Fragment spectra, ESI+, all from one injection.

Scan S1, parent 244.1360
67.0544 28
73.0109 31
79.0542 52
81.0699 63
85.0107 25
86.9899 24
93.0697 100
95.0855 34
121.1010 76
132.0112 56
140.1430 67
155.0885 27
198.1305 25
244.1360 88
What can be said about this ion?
The ion is C12H22NO2S+. Likely class: Carboxylic acids and derivatives. Confidence 0.98. Observed at 4.1 min.
Assigned peaks: 67.0544 C5H7+ loss of C7H15NO2S; 73.0109 C3H5S+ loss of C9H17NO2; 79.0542 C6H7+ loss of C6H15NO2S; 81.0699 C6H9+ loss of C6H13NO2S; 85.0107 C4H5S+ loss of C8H17NO2; 86.9899 C3H3OS+ loss of C9H19NO; 93.0697 C7H9+ loss of C5H13NO2S; 95.0855 C7H11+ loss of C5H11NO2S; 121.1010 C9H13+ loss of C3H9NO2S; 132.0112 C4H6NO2S+ loss of C8H16; 140.1430 C9H18N+ loss of C3H4O2S; 155.0885 C9H15S+ loss of C3H7NO2; 198.1305 C11H20NS+ loss of CH2O2; 244.1360 C12H22NO2S+ precursor

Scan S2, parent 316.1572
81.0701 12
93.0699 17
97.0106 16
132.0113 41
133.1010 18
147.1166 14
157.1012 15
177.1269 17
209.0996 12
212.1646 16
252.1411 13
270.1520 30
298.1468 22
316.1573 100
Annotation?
C15H26NO4S+; most likely C15H25NO4S as [M+H]+. No structure assigned. Likely class: Carboxylic acids and derivatives. Confidence 0.78. Observed at 3.7 min.
Candidates for C15H25NO4S [M+H]+, with the chance of each: O=C(O)CCCCCCC=CCCC1NC(C(=O)O)CS1 (in silico) (11%); something else (89%)
Assigned peaks: 81.0701 C6H9+; 93.0699 C7H9+; 97.0106 C5H5S+; 132.0113 C4H6NO2S+ loss of C11H20O2; 133.1010 C10H13+ loss of C5H13NO4S; 147.1166 C11H15+ loss of C4H11NO4S; 157.1012 C12H13+ loss of C3H13NO4S; 177.1269 C12H17O+ loss of C3H9NO3S; 209.0996 C12H17OS+ loss of C3H9NO3; 212.1646 C12H22NO2+ loss of C3H4O2S; 252.1411 C14H22NOS+ loss of CH2O2 + H2O; 270.1520 C14H24NO2S+ loss of CH2O2; 298.1468 C15H24NO3S+ loss of H2O; 316.1573 C15H26NO4S+ precursor

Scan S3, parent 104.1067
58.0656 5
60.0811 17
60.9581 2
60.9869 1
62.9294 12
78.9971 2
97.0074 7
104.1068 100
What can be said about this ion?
The ion is C5H14NO+. Likely class: Organonitrogen compounds. May be an in-source fragment. Confidence 1.00. Observed at 6.8 min.
Assigned peaks: 58.0656 C3H8N+ loss of C2H6O; 60.0811 C3H10N+ loss of C2H4O; 104.1068 C5H14NO+ precursor

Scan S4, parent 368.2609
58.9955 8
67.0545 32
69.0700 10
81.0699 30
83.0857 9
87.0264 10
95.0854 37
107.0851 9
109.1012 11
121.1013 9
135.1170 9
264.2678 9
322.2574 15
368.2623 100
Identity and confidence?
C21H38NO2S+; most likely C21H37NO2S as [M+H]+. No structure assigned. Confidence 0.76. Observed at 6.9 min.
Candidates for C21H37NO2S [M+H]+, with the chance of each: CCCCCC=CCC=CCCCCCCCC1NC(C(=O)O)CS1 (in silico) (22%); something else (78%)
Assigned peaks: 58.9955 C2H3S+; 67.0545 C5H7+; 69.0700 C5H9+; 81.0699 C6H9+; 83.0857 C6H11+; 87.0264 C4H7S+; 95.0854 C7H11+; 107.0851 C8H11+; 109.1012 C8H13+; 121.1013 C9H13+; 135.1170 C10H15+; 264.2678 C18H34N+ loss of C3H4O2S; 368.2623 C21H38NO2S+ precursor

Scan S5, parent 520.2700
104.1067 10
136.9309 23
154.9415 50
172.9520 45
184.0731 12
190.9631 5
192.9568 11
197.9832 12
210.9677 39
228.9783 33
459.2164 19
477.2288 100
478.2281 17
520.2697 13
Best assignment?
No annotation. Observed at 6.8 min.

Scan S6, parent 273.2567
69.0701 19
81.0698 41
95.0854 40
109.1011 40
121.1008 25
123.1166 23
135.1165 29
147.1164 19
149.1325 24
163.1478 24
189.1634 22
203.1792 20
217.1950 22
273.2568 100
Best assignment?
The ion is C20H33+. Confidence 1.00. Observed at 6.4 min.
Assigned peaks: 69.0701 C5H9+; 81.0698 C6H9+ loss of C14H24; 95.0854 C7H11+ loss of C13H22; 109.1011 C8H13+ loss of C12H20; 121.1008 C9H13+ loss of C11H20; 123.1166 C9H15+ loss of C11H18; 135.1165 C10H15+ loss of C10H18; 147.1164 C11H15+ loss of C9H18; 149.1325 C11H17+ loss of C9H16; 163.1478 C12H19+ loss of C8H14; 189.1634 C14H21+ loss of C6H12; 203.1792 C15H23+ loss of C5H10; 217.1950 C16H25+ loss of C4H8; 273.2568 C20H33+ precursor

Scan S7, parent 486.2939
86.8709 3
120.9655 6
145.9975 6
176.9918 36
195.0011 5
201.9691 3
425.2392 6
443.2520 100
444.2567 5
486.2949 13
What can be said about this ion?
Lipid LPE O-18:2 (C23H46NO6P, [M+Na]+); chains and positions are not fixed. Confidence 0.90. Observed at 6.5 min.
Assigned peaks: 145.9975 C2H6NNaO3P+; 176.9918 C3H7NaO5P+; 443.2520 C21H41NaO6P+ loss of C2H5N; 486.2949 C23H46NNaO6P+ precursor

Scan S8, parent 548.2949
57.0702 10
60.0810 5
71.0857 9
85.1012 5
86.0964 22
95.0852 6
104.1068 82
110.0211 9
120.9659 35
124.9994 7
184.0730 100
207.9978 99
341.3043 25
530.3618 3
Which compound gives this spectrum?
The ion is C24H48NNaO9P+. Likely class: Glycerophospholipids. Confidence 0.93. Observed at 6.6 min.
Assigned peaks: 57.0702 C4H9+; 60.0810 C3H10N+; 71.0857 C5H11+; 85.1012 C6H13+; 86.0964 C5H12N+; 95.0852 C7H11+; 104.1068 C5H14NO+; 110.0211 C3H5NNaO2+; 207.9978 C3H8NNaO6P+; 341.3043 C21H41O3+

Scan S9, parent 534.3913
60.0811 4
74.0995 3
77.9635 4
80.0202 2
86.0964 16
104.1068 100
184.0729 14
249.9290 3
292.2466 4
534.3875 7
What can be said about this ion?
The ion is C28H57NO6P+. Likely class: Glycerophospholipids. Confidence 0.99. Observed at 6.7 min.
Assigned peaks: 86.0964 C5H12N+; 104.1068 C5H14NO+; 184.0729 C5H15NO4P+; 534.3875 C28H57NO6P+ precursor

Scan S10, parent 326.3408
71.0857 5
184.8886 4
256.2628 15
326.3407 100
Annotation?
The ion is C21H44NO+. Confidence 1.00. Observed at 8.8 min.
Candidates for C21H43NO [M+H]+, with the chance of each: amylamine-C16:0, CCCCCCCCCCCCCCCC(=O)NCCCCC (5%); N-(3-methylbutan-2-yl)hexadecanamide, CCCCCCCCCCCCCCCC(=O)NC(C)C(C)C (4%); N-pentan-3-ylhexadecanamide, CCCCCCCCCCCCCCCC(=O)NC(CC)CC (3%); something else (88%)
Assigned peaks: 71.0857 C5H11+; 256.2628 C16H34NO+ loss of C5H10; 326.3407 C21H44NO+ precursor

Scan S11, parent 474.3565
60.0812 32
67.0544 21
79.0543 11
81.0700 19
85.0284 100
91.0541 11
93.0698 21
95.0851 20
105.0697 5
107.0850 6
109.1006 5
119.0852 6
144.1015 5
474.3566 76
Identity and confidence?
The ion is C29H48NO4+. Likely class: Fatty Acyls. Confidence 1.00. Observed at 6.7 min.
Assigned peaks: 60.0812 C3H10N+; 67.0544 C5H7+; 79.0543 C6H7+; 81.0700 C6H9+; 85.0284 C4H5O2+; 91.0541 C7H7+; 93.0698 C7H9+; 95.0851 C7H11+; 105.0697 C8H9+; 107.0850 C8H11+; 109.1006 C8H13+; 119.0852 C9H11+; 144.1015 C7H14NO2+; 474.3566 C29H48NO4+ precursor

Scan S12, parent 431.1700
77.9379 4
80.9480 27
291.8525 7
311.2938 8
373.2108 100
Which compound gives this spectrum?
No annotation. Observed at 7.8 min.

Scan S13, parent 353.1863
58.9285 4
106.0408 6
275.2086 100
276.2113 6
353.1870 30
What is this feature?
The ion is C16H30N2NaO3S+. Likely class: Carboxylic acids and derivatives. This ion alone may not settle the call. Confidence 0.94. Observed at 3.7 min.
Assigned peaks: 275.2086 C15H28N2NaO+ loss of CH2O2S; 353.1870 C16H30N2NaO3S+ precursor

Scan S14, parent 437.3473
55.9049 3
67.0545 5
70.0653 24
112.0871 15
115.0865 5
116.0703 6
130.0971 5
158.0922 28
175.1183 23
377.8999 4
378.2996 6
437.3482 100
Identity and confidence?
C24H45N4O3+; most likely C24H44N4O3 as [M+H]+. No structure assigned. Likely class: Carboxylic acids and derivatives. Confidence 0.96. Observed at 6.0 min.
Assigned peaks: 67.0545 C5H7+; 70.0653 C4H8N+; 112.0871 C5H10N3+; 115.0865 C5H11N2O+; 116.0703 C5H10NO2+; 130.0971 C5H12N3O+; 158.0922 C6H12N3O2+; 175.1183 C6H15N4O2+; 378.2996 C23H40NO3+ loss of CH5N3; 437.3482 C24H45N4O3+ precursor

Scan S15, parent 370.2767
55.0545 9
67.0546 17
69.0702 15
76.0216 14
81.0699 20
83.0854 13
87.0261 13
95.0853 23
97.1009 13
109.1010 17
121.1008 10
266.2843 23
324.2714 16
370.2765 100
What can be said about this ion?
Ion formula probably C21H40NO2S+. Confidence 0.66. Observed at 7.3 min.
Candidates for C21H39NO2S [M+H]+, with the chance of each: CCCCCCCCC=CCCCCCCCC1NC(C(=O)O)CS1 (in silico) (16%); something else (84%)
Assigned peaks: 55.0545 C4H7+; 67.0546 C5H7+; 69.0702 C5H9+; 76.0216 C2H6NS+; 81.0699 C6H9+; 83.0854 C6H11+; 87.0261 C4H7S+; 95.0853 C7H11+; 97.1009 C7H13+; 109.1010 C8H13+; 121.1008 C9H13+; 266.2843 C18H36N+ loss of C3H4O2S; 324.2714 C20H38NS+ loss of CH2O2; 370.2765 C21H40NO2S+ precursor

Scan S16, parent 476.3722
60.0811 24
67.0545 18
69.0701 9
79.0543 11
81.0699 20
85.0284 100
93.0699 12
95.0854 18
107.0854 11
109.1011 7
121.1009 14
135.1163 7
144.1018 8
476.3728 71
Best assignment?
[M+H]+ of CAR 22:4, C29H49NO4 (rule-based lipid annotation). The chain is known only by its carbons and double bonds. Observed at 7.0 min.
Assigned peaks: 60.0811 C3H10N+; 67.0545 C5H7+; 69.0701 C5H9+; 79.0543 C6H7+; 81.0699 C6H9+; 85.0284 C4H5O2+; 93.0699 C7H9+; 95.0854 C7H11+; 107.0854 C8H11+; 109.1011 C8H13+; 121.1009 C9H13+; 135.1163 C10H15+; 144.1018 C7H14NO2+; 476.3728 C29H50NO4+ precursor

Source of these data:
Source: Mus musculus
Instrument: Q Exactive
Preparation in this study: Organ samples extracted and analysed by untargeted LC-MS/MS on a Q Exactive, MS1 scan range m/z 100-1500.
Material: blood
Sex: female
Title: ABX 3D Mouse Plates 22-28
